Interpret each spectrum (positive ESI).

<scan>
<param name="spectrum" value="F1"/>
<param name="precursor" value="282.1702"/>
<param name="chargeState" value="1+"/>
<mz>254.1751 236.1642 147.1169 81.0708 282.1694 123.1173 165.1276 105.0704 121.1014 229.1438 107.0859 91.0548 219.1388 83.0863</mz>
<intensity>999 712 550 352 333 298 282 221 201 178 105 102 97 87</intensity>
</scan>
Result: Composition C15H24NO4+; not identified further. CE 27.5.
Assigned peaks: 81.0708 C6H9+ | 83.0863 C6H11+ | 91.0548 C7H7+ | 105.0704 C8H9+ | 107.0859 C8H11+ | 121.1014 C9H13+ | 123.1173 C9H15+ | 147.1169 C11H15+ | 165.1276 C11H17O+ | 219.1388 C14H19O2+ (CH5NO2 lost) | 229.1438 C12H21O4+ (C3H3N lost) | 236.1642 C14H22NO2+ (CH2O2 lost) | 254.1751 C14H24NO3+ (CO lost) | 282.1694 C15H24NO4+ (precursor)

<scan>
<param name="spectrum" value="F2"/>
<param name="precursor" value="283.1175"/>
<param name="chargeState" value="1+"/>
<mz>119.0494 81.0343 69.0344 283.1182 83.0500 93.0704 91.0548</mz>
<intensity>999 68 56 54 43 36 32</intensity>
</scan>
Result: Level 4: C14H18O6 | [M+H]+. CE 27.5.
Assigned peaks: 69.0344 C4H5O+ | 81.0343 C5H5O+ | 83.0500 C5H7O+ | 119.0494 C8H7O+ | 283.1182 C14H19O6+ (precursor)

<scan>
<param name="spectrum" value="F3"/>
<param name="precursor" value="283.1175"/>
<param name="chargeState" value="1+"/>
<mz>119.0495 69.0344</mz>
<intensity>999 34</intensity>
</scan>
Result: Formula C14H18O6 ([M+H]+), rings plus double bonds: 6. No structure assigned. CE 27.5.
Assigned peaks: 119.0495 C8H7O+

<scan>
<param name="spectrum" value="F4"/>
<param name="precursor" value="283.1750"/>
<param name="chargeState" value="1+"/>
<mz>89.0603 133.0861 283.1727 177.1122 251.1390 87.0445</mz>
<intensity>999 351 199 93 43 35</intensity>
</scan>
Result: Hexaethylene glycol, C12H26O7, [M+H]+, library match (level 2). SMILES OCCOCCOCCOCCOCCOCCO. Belongs to Organooxygen compounds. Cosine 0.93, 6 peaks. CE 27.5.
Assigned peaks: 87.0445 C4H7O2+ | 89.0603 C4H9O2+ (*CCOCCO) | 133.0861 C6H13O3+ (*CCOCCOCCO) | 177.1122 C8H17O4+ (*CCOCCOCCOCCO) | 283.1727 C12H27O7+ (precursor)

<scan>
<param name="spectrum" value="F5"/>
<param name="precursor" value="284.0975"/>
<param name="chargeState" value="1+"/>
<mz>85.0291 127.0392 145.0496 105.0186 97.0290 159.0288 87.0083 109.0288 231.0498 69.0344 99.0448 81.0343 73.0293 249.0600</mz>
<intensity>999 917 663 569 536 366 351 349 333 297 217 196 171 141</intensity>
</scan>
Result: Likely formula C9H14O9 ([M+NH4]+, ion C9H18NO9+). CE 27.5.
Assigned peaks: 69.0344 C4H5O+ | 73.0293 C3H5O2+ | 81.0343 C5H5O+ | 85.0291 C4H5O2+ | 87.0083 C3H3O3+ | 97.0290 C5H5O2+ | 99.0448 C5H7O2+ | 105.0186 C3H5O4+ | 109.0288 C6H5O2+ | 127.0392 C6H7O3+ | 145.0496 C6H9O4+ | 159.0288 C6H7O5+ | 231.0498 C9H11O7+ (2 H2O + NH3 lost) | 249.0600 C9H13O8+ (H2O + NH3 lost)
Structure candidates for C9H14O9 [M+NH4]+, most likely first: O=C(O)CC(=O)OCC1OC(O)C(O)C(O)C1O (38%) | other (62%)

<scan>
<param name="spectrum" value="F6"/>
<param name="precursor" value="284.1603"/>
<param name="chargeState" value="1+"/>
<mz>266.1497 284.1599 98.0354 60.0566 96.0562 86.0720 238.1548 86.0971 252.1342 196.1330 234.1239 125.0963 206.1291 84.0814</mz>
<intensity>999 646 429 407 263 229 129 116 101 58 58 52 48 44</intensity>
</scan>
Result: Likely formula C13H21N3O4 ([M+H]+, ion C13H22N3O4+). CE 27.5.
Assigned peaks: 84.0814 C5H10N+ | 86.0720 C3H8N3+ | 86.0971 C5H12N+ | 96.0562 C4H6N3+ | 98.0354 C3H4N3O+ | 125.0963 C8H13O+ | 196.1330 C11H18NO2+ (C2H4N2O2 lost) | 206.1291 C11H16N3O+ (C2H6O3 lost) | 234.1239 C12H16N3O2+ (CH6O2 lost) | 238.1548 C12H20N3O2+ (CH2O2 lost) | 252.1342 C12H18N3O3+ (CH4O lost) | 266.1497 C13H20N3O3+ (H2O lost) | 284.1599 C13H22N3O4+ (precursor)

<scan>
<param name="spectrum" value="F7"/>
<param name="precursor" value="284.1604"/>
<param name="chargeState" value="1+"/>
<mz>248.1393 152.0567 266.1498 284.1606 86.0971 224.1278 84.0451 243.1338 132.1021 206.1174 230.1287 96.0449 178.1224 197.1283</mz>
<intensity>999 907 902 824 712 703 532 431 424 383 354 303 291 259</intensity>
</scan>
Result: Composition C13H22N3O4+; not identified further. CE 27.5.
Assigned peaks: 84.0451 C4H6NO+ | 86.0971 C5H12N+ | 96.0449 C5H6NO+ | 132.1021 C6H14NO2+ | 178.1224 C11H16NO+ | 197.1283 C10H17N2O2+ (C3H5NO2 lost) | 206.1174 C12H16NO2+ (CH6N2O2 lost) | 224.1278 C12H18NO3+ (CH4N2O lost) | 230.1287 C13H16N3O+ (3 H2O lost) | 243.1338 C11H19N2O4+ (C2H3N lost) | 248.1393 C13H18N3O2+ (2 H2O lost) | 266.1498 C13H20N3O3+ (H2O lost) | 284.1606 C13H22N3O4+ (precursor)

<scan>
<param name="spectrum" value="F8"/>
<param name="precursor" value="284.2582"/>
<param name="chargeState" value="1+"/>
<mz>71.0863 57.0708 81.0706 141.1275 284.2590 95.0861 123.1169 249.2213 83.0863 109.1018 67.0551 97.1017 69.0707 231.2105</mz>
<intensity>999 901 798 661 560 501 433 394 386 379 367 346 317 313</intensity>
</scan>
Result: Composition C17H34NO2+; not identified further. CE 27.5.
Assigned peaks: 57.0708 C4H9+ | 67.0551 C5H7+ | 69.0707 C5H9+ | 71.0863 C5H11+ | 81.0706 C6H9+ | 83.0863 C6H11+ | 95.0861 C7H11+ | 97.1017 C7H13+ | 109.1018 C8H13+ | 123.1169 C9H15+ | 141.1275 C9H17O+ | 231.2105 C17H27+ (2 H2O + NH3 lost) | 249.2213 C17H29O+ (H2O + NH3 lost) | 284.2590 C17H34NO2+ (precursor)

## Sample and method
Organism listed for the study: Astragalus membranaceus
Acquired on: Q Exactive
Dataset: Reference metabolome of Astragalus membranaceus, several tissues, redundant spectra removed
